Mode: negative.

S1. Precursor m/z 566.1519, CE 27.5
110.0249 29 [C5H4NO2-]; 117.0348 33 [C8H5O-]; 119.0504 47 [C8H7O-]; 128.0354 13 [C5H6NO3-]; 145.0297 100 [C9H5O2-]; 163.0403 39 [C9H7O3-]; 196.0618 15 [C9H10NO4-]; 376.1252 16 [C15H22NO10-]; 420.1152 17 [C16H22NO12-]; 566.1514 81 [C25H28NO14- (precursor)]
Assignment: C25H28NO14-; most likely C25H29NO14 as [M-H]-. No structure assigned.

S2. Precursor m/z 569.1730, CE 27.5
59.0138 23 [C2H3O2-]; 69.0346 12 [C4H5O-]; 71.0139 34 [C3H3O2-]; 85.0296 9 [C4H5O2-]; 89.0246 18 [C3H5O3-]; 113.0247 100 [C5H5O3-]; 119.0352 12 [C4H7O4-]; 129.0196 13 [C5H5O4-]; 179.0563 19 [C6H11O6-]; 291.0715 9
Assignment: Composition C22H33O17-; not identified further.

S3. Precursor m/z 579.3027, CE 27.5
59.0139 50 [C2H3O2-]; 71.0139 52 [C3H3O2-]; 85.0296 21 [C4H5O2-]; 89.0246 30 [C3H5O3-]; 101.0245 33 [C4H5O3-]; 113.0246 23 [C5H5O3-]; 119.0352 14 [C4H7O4-]; 161.0458 13 [C6H9O5-]; 417.2496 31 [C21H37O8-]; 579.3027 100 [C27H47O13- (precursor)]
Assignment: Composition C27H47O13-; not identified further.

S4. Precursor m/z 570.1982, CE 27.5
59.0139 19 [C2H3O2-]; 113.0245 10 [C5H5O3-]; 119.0503 15 [C8H7O-]; 121.0297 100 [C7H5O2-]; 145.0298 18 [C9H5O2-]; 163.0403 14 [C9H7O3-]; 406.1506 17 [C20H24NO8-]; 448.1607 15; 552.1880 22 [C29H30NO10-]; 570.1988 30 [C29H32NO11- (precursor)]
Assignment: Best ion formula, uncertain: C29H32NO11-.

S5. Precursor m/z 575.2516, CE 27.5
122.0614 33 [C7H8NO-]; 215.0827 100 [C12H11N2O2-]; 241.0985 40 [C14H13N2O2-]; 341.1031 21 [C19H17O6-]; 353.1034 26 [C20H17O6-]; 364.1669 34 [C21H22N3O3-]; 371.1139 15 [C20H19O7-]; 394.1776 24 [C22H24N3O4-]; 412.1880 31 [C22H26N3O5-]; 575.2521 26 [C31H35N4O7- (precursor)]
Assignment: C31H35N4O7-; most likely C31H36N4O7 as [M-H]-. No structure assigned.

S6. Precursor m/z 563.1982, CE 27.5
93.0346 63 [C6H5O-]; 137.0245 100 [C7H5O3-]; 299.0778 4 [C13H15O8-]
Assignment: Best ion formula, uncertain: C24H35O15-.

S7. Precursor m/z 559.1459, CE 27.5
214.0278 18; 241.0144 25; 242.0222 36; 245.0092 21; 270.0173 52; 271.0234 8; 298.0121 25; 396.0852 28 [C21H16O8-•]; 397.0912 6; 559.1457 100 [C27H27O13- (precursor)]
Assignment: C27H27O13-; most likely C27H28O13 as [M-H]-. No structure assigned.

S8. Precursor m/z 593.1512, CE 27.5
59.0139 35 [C2H3O2-]; 71.0138 22 [C3H3O2-]; 93.0347 97 [C6H5O-]; 113.0246 26 [C5H5O3-]; 213.0559 79 [C13H9O3-]; 227.0354 33 [C13H7O4-]; 255.0303 67; 284.0330 81 [C15H8O6-•]; 285.0406 98 [C15H9O6-]; 593.1512 100 [C27H29O15- (precursor)]
Assignment: Composition C27H29O15-; not identified further.

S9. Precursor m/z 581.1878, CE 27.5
85.0295 23 [C4H5O2-]; 133.0297 100 [C8H5O2-]; 134.0378 32 [C8H6O2-•]; 135.0456 23 [C8H7O2-]; 161.0244 25 [C9H5O3-]; 177.0197 41 [C9H5O4-]; 178.0271 31 [C9H6O4-•]; 191.0562 40 [C7H11O6-]; 408.1062 55 [C19H20O10-•]; 549.1611 35 [C26H29O13-]
Assignment: Composition C27H33O14-; not identified further.

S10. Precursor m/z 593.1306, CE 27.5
121.0297 100 [C7H5O2-]; 165.0194 4 [C8H5O4-]; 209.0456 56 [C10H9O5-]; 549.1048 6 [C28H21O12-]; 593.1309 8 [C30H25O13- (precursor)]
Assignment: C30H25O13-; most likely C30H26O13 as [M-H]-. No structure assigned.
Structure candidates for C30H26O13 [M-H]-, most likely first: 0.29 O=C(O)c1ccc(C(=O)OCCOC(=O)c2ccc(C(=O)OCCOC(=O)c3ccc(C(=O)OCCO)cc3)cc2)cc1; 0.71 something else

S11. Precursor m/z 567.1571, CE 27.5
59.0138 71 [C2H3O2-]; 70.0793 33; 70.0832 35; 71.0139 44 [C3H3O2-]; 85.0298 93 [C4H5O2-]; 101.0246 39 [C4H5O3-]; 111.0090 72 [C5H3O3-]; 127.0403 39 [C6H7O3-]; 129.0194 100 [C5H5O4-]; 291.0726 69 [C11H15O9-]
Assignment: Best ion formula, uncertain: C22H31O17-.

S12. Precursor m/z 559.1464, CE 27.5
214.0275 15; 241.0144 17; 242.0220 33; 245.0093 14; 270.0171 37; 271.0244 21; 298.0119 16; 299.0198 21; 396.0854 22 [C21H16O8-•]; 559.1453 100 [C27H27O13- (precursor)]
Assignment: Composition C27H27O13-; not identified further.

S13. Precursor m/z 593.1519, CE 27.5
117.0348 5 [C8H5O-]; 295.0607 5; 296.0684 5; 297.0771 22 [C17H13O5-]; 325.0714 12; 353.0668 47 [C19H13O7-]; 365.0667 5 [C20H13O7-]; 383.0775 27 [C20H15O8-]; 473.1093 19 [C23H21O11-]; 593.1517 100 [C27H29O15- (precursor)]
Assignment: Putatively Vicenin 2 (C27H30O15, [M-H]-): O=c1cc(-c2ccc(O)cc2)oc2c(C3OC(CO)C(O)C(O)C3O)c(O)c(C3OC(CO)C(O)C(O)C3O)c(O)c12. (Flavonoids).

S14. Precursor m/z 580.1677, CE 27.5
110.0249 44 [C5H4NO2-]; 111.0089 27 [C5H3O3-]; 117.0346 14 [C8H5O-]; 119.0504 28 [C8H7O-]; 128.0356 100 [C5H6NO3-]; 145.0296 62 [C9H5O2-]; 163.0402 30 [C9H7O3-]; 187.0402 44 [C11H7O3-]; 254.0670 14 [C11H12NO6-]; 325.0929 17 [C15H17O8-]
Assignment: C26H30NO14-; most likely C26H31NO14 as [M-H]-. No structure assigned.

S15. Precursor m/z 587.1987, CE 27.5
59.0139 6 [C2H3O2-]; 71.0139 5 [C3H3O2-]; 101.0244 4 [C4H5O3-]; 113.0246 5 [C5H5O3-]; 117.0347 11 [C8H5O-]; 119.0503 79 [C8H7O-]; 145.0296 38 [C9H5O2-]; 163.0402 94 [C9H7O3-]; 425.1456 100 [C20H25O10-]; 426.1471 6
Assignment: Composition C26H35O15-; not identified further.

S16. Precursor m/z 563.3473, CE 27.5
78.9591 8 [O3P-]; 152.9963 5 [C3H6O5P-]; 281.2490 100 [C18H33O2-]; 282.2516 8; 506.3263 33 [C25H49NO7P-]; 507.3288 4
Assignment: C27H52N2O8P-; most likely C27H53N2O8P as [M-H]-. No structure assigned. Class: Glycerophospholipids.
Structure candidates for C27H53N2O8P [M-H]-, most likely first: 0.13 CCCCCCCCC=CCCCCCCCC(=O)OCC(COP(=O)(O)OCCN(C)C)OC(=O)NC (in silico); 0.87 something else

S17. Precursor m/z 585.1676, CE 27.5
87.0088 100 [C3H3O3-]; 93.0347 4 [C6H5O-]; 111.0453 10 [C6H7O2-]; 243.0511 14 [C10H11O7-]
Assignment: Best ion formula, uncertain: C22H33O18-.

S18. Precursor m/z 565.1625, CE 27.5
55.0189 13 [C3H3O-]; 57.0345 9 [C3H5O-]; 71.0139 12 [C3H3O2-]; 83.0140 36 [C4H3O2-]; 85.0296 12 [C4H5O2-]; 94.0298 12; 111.0091 11 [C5H3O3-]; 129.0196 100 [C5H5O4-]; 143.0352 13 [C6H7O4-]; 147.0302 28 [C5H7O5-]
Assignment: Composition C19H33O19-; not identified further.

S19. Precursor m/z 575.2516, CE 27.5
122.0613 39 [C7H8NO-]; 215.0826 100 [C12H11N2O2-]; 241.0982 40 [C14H13N2O2-]; 341.1031 23 [C19H17O6-]; 353.1028 31; 364.1667 34 [C21H22N3O3-]; 371.1134 19; 394.1769 25 [C22H24N3O4-]; 412.1878 33 [C22H26N3O5-]; 575.2515 26 [C31H35N4O7- (precursor)]
Assignment: C31H35N4O7-; most likely C31H36N4O7 as [M-H]-. No structure assigned.

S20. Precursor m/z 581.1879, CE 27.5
85.0296 32 [C4H5O2-]; 111.0090 24 [C5H3O3-]; 113.0247 16 [C5H5O3-]; 129.0196 25 [C5H5O4-]; 133.0297 24 [C8H5O2-]; 134.0375 100 [C8H6O2-•]; 178.0271 17 [C9H6O4-•]; 191.0562 21 [C7H11O6-]; 220.0379 16 [C11H8O5-•]; 307.1189 58 [C16H19O6-]
Assignment: Composition C27H33O14-; not identified further.

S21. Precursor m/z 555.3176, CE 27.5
57.0345 25 [C3H5O-]; 59.0138 16 [C2H3O2-]; 71.0138 5 [C3H3O2-]; 85.0296 5 [C4H5O2-]; 87.0451 10 [C4H7O2-]; 135.0817 6 [C9H11O-]; 173.0820 83 [C8H13O4-]; 203.0930 6 [C9H15O5-]; 537.3076 6 [C29H45O9-]; 555.3185 100 [C29H47O10- (precursor)]
Assignment: Composition C29H47O10-; not identified further.

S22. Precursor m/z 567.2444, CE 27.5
59.0138 63 [C2H3O2-]; 85.0296 47 [C4H5O2-]; 109.0661 33 [C7H9O-]; 129.0195 44 [C5H5O4-]; 135.0453 39 [C8H7O2-]; 136.0168 100 [C7H4O3-•]; 137.0247 35 [C7H5O3-]; 153.0560 36 [C8H9O3-]; 215.0713 36 [C13H11O3-]; 257.0820 52 [C15H13O4-]
Assignment: Best ion formula, uncertain: C28H39O12-.

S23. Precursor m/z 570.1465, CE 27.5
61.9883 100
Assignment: Precursor ion composition C24H28NO15-; no structure assigned.

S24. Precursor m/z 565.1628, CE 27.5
69.0949 17; 69.0992 26; 71.0138 15 [C3H3O2-]; 83.0139 40 [C4H3O2-]; 94.0301 23; 111.0088 24 [C5H3O3-]; 129.0197 100 [C5H5O4-]; 135.0485 14; 147.0300 33 [C5H7O5-]; 223.0691 23
Assignment: Composition C19H33O19-; not identified further.

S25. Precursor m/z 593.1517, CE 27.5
255.0301 28; 283.0251 55; 284.0304 6; 285.0406 100 [C15H9O6-]; 286.0449 5; 431.0983 8 [C21H19O10-]; 446.0863 10; 447.0933 18 [C21H19O11-]; 593.1512 26 [C27H29O15- (precursor)]
Assignment: Level 3: C27H30O15 | [M-H]- | Kaempferol-3-O-glucoside-7-O-rhamnoside or isomer | CC1OC(Oc2cc(O)c3c(=O)c(OC4OC(CO)C(O)C(O)C4O)c(-c4ccc(O)cc4)oc3c2)C(O)C(O)C1O. (Flavonoids).

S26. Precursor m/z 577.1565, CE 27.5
227.0349 5 [C13H7O4-]; 255.0300 37; 283.0249 66; 284.0305 7; 285.0405 100 [C15H9O6-]; 286.0438 6; 430.0905 19 [C21H18O10-•]; 431.0982 64 [C21H19O10-]; 432.1017 5; 577.1563 31 [C27H29O14- (precursor)]
Assignment: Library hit: Kaempferitrin; C27H30O14; [M-H]-; CC1OC(Oc2cc(O)c3c(=O)c(OC4OC(C)C(O)C(O)C4O)c(-c4ccc(O)cc4)oc3c2)C(O)C(O)C1O. No standard was run, so an isomer is possible. (Phenylpropanoids and polyketides / Flavonoids).

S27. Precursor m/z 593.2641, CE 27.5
61.9884 10; 71.0139 7 [C3H3O2-]; 79.9575 32; 80.9652 54 [HO3S-]; 94.9810 14 [CH3O3S-]; 148.9914 5 [C4H5O4S-]; 152.9868 5 [C3H5O5S-]; 164.9866 10 [C4H5O5S-]; 225.0076 15 [C6H9O7S-]; 593.2640 100 [C27H45O12S- (precursor)]
Assignment: Composition C27H45O12S-; not identified further.

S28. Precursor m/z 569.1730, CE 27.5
59.0138 23 [C2H3O2-]; 69.0346 12 [C4H5O-]; 71.0139 34 [C3H3O2-]; 85.0296 9 [C4H5O2-]; 89.0246 18 [C3H5O3-]; 113.0247 100 [C5H5O3-]; 119.0352 12 [C4H7O4-]; 129.0196 13 [C5H5O4-]; 179.0563 19 [C6H11O6-]; 291.0715 9
Assignment: Composition C22H33O17-; not identified further.

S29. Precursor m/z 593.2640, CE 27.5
61.9883 7; 71.0138 5 [C3H3O2-]; 79.9575 29; 80.9652 51 [HO3S-]; 94.9809 12 [CH3O3S-]; 152.9864 5 [C3H5O5S-]; 164.9861 9 [C4H5O5S-]; 225.0073 17 [C6H9O7S-]; 285.0411 8 [C15H9O6-]; 593.2633 100 [C27H45O12S- (precursor)]
Assignment: Composition C27H45O12S-; not identified further.

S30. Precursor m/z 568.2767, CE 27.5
94.0299 100 [C5H4NO-]; 180.0667 58 [C9H10NO3-]
Assignment: The ion is best explained as C28H42NO11-.

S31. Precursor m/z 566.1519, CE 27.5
59.0138 5 [C2H3O2-]; 110.0249 100 [C5H4NO2-]; 111.0088 4 [C5H3O3-]; 119.0504 5 [C8H7O-]; 128.0355 26 [C5H6NO3-]; 145.0297 9 [C9H5O2-]; 240.0515 22 [C10H10NO6-]; 566.1503 4 [C25H28NO14- (precursor)]
Assignment: C25H28NO14-; most likely C25H29NO14 as [M-H]-. No structure assigned.

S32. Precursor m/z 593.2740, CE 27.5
78.9591 69 [O3P-]; 96.9698 15 [H2O4P-]; 152.9960 100 [C3H6O5P-]; 223.0020 9 [C6H8O7P-]; 241.0121 26 [C6H10O8P-]; 277.2173 43 [C18H29O2-]; 285.0404 6 [C15H9O6-]; 315.0483 14; 593.2734 72 [C27H46O12P- (precursor)]
Assignment: lysophosphatidylinositol; LPI 18:3; C27H47O12P; [M-H]-.

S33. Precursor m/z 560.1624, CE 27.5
59.0138 11 [C2H3O2-]; 71.0139 12 [C3H3O2-]; 101.0245 8 [C4H5O3-]; 106.0664 86 [C7H8N-]; 113.0246 8 [C5H5O3-]; 150.0562 100 [C8H8NO2-]; 192.0668 8 [C10H10NO3-]; 194.0459 9 [C9H8NO4-]; 354.1196 14 [C16H20NO8-]; 560.1624 15 [C23H30NO15- (precursor)]
Assignment: C23H30NO15-; most likely C23H31NO15 as [M-H]-. No structure assigned.

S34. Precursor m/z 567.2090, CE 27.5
105.0347 15 [C7H5O-]; 133.0297 100 [C8H5O2-]; 135.0453 10 [C8H7O2-]; 160.0167 12; 161.0246 19 [C9H5O3-]; 177.0194 22 [C9H5O4-]; 178.0274 16 [C9H6O4-•]; 179.0352 14 [C9H7O4-]; 341.0871 10; 438.1169 69 [C20H22O11-•]
Assignment: Composition C27H35O13-; not identified further.

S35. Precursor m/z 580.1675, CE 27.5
59.0138 9 [C2H3O2-]; 109.0170 56 [C5H3NO2-•]; 110.0250 15 [C5H4NO2-]; 119.0503 6 [C8H7O-]; 124.0405 81 [C6H6NO2-]; 145.0296 15 [C9H5O2-]; 178.0512 7 [C9H8NO3-]; 187.0399 8 [C11H7O3-]; 210.0772 11 [C10H12NO4-]; 254.0670 100 [C11H12NO6-]
Assignment: C26H30NO14-; most likely C26H31NO14 as [M-H]-. No structure assigned.

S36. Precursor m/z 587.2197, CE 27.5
59.0138 81 [C2H3O2-]; 71.0138 85 [C3H3O2-]; 85.0295 26 [C4H5O2-]; 89.0245 57 [C3H5O3-]; 101.0246 47 [C4H5O3-]; 113.0247 53 [C5H5O3-]; 115.0405 19 [C5H7O3-]; 119.0351 22 [C4H7O4-]; 161.0459 27 [C6H9O5-]; 277.0932 100 [C11H17O8-]
Assignment: Composition C23H39O17-; not identified further.

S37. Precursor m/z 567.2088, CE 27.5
59.0139 42 [C2H3O2-]; 71.0139 22 [C3H3O2-]; 101.0245 21 [C4H5O3-]; 113.0247 22 [C5H5O3-]; 136.0167 18 [C7H4O3-•]; 172.0529 19 [C11H8O2-•]; 187.0765 100 [C12H11O2-]; 213.0918 20 [C14H13O2-]; 215.0714 74 [C13H11O3-]; 257.0821 96 [C15H13O4-]
Assignment: C27H35O13-; most likely C27H36O13 as [M-H]-. No structure assigned.

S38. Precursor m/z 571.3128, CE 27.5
59.0138 20 [C2H3O2-]; 97.0660 21 [C6H9O-]; 111.0452 10 [C6H7O2-]; 139.0767 20 [C8H11O2-]; 157.0871 100 [C8H13O3-]; 187.0976 7 [C9H15O4-]; 335.1866 13 [C19H27O5-]; 493.2803 18 [C27H41O8-]; 553.3033 15 [C29H45O10-]; 571.3121 7 [C29H47O11- (precursor)]
Assignment: Best ion formula, uncertain: C29H47O11-.

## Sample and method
Source given for the study: Lygodium japonicum
MS platform: Q Exactive
Data set: Reference metabolome of Lygodium japonicum, several tissues, redundant spectra removed
